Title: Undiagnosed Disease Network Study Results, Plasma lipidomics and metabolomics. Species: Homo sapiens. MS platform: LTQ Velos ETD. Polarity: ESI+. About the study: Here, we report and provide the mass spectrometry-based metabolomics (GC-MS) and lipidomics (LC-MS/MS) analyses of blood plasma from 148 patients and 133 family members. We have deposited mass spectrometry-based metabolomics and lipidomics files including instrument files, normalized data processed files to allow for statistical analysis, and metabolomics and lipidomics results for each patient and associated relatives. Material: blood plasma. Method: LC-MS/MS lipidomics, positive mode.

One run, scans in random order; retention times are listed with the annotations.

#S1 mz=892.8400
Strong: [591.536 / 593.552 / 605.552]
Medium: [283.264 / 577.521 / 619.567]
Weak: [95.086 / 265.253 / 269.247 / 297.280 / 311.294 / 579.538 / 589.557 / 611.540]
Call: Likely formula C56H106O6 ([M+NH4]+, ion C56H110NO6+). Class: Glycerolipids. Observed at 29.1 min.
Fragment ions: m/z 95.086 C7H11+ | m/z 265.253 C18H33O+ | m/z 269.247 C17H33O2+ | m/z 283.264 C18H35O2+ | m/z 297.280 C19H37O2+ | m/z 311.294 C20H39O2+ | m/z 577.521 C37H69O4+ | m/z 579.538 C37H71O4+ | m/z 589.557 C39H73O3+ | m/z 591.536 C38H71O4+ | m/z 593.552 C38H73O4+ | m/z 605.552 C39H73O4+ | m/z 619.567 C40H75O4+

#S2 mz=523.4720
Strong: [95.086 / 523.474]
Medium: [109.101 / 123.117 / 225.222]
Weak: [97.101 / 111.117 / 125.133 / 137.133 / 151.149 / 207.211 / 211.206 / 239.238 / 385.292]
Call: Ion formula C33H63O4+; adduct and structure open. Class: Glycerolipids. Observed at 27.7 min.
Fragment ions: m/z 95.086 C7H11+ | m/z 97.101 C7H13+ | m/z 109.101 C8H13+ | m/z 111.117 C8H15+ | m/z 123.117 C9H15+ | m/z 125.133 C9H17+ | m/z 137.133 C10H17+ | m/z 151.149 C11H19+ | m/z 207.211 C15H27+ | m/z 211.206 C14H27O+ | m/z 225.222 C15H29O+ | m/z 239.238 C16H31O+ | m/z 523.474 C33H63O4+ precursor

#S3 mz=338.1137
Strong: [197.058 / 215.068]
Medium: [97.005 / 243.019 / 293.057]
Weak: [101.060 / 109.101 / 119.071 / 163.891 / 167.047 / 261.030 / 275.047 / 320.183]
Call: Best formula C18H15N3O4 as [M+H]+; not identified further. Observed at 2.4 min.
Fragment ions: m/z 101.060 C5H9O2+ | m/z 197.058 C11H7N3O+• | m/z 215.068 C11H9N3O2+• | m/z 293.057 C16H9N2O4+ (C2H7N lost)

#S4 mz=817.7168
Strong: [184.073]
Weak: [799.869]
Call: Lipid SM 42:0;O2 (C47H97N2O6P, [M+H]+); chains and positions are not fixed. Observed at 24.5 min.
Fragment ions: m/z 184.073 C5H15NO4P+

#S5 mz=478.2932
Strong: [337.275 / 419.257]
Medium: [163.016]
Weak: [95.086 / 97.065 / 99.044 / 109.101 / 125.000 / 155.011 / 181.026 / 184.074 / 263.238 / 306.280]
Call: Ion formula C23H45NO7P+; adduct and structure open. Class: Glycerophospholipids. Observed at 7.2 min.
Fragment ions: m/z 125.000 C2H6O4P+ | m/z 163.016 C5H8O4P+ | m/z 181.026 C5H10O5P+ | m/z 184.074 C5H15NO4P+ | m/z 306.280 C20H36NO+ | m/z 337.275 C21H37O3+ | m/z 419.257 C21H40O6P+ (C2H5NO lost)

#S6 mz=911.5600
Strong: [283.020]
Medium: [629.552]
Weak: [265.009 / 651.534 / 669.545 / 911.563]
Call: Lipid PI 38:3 (C47H85O13P, [M+Na]+); chains and positions are not fixed. Observed at 17.8 min.
Fragment ions: m/z 283.020 C6H13NaO9P+ | m/z 911.563 C47H85NaO13P+ precursor
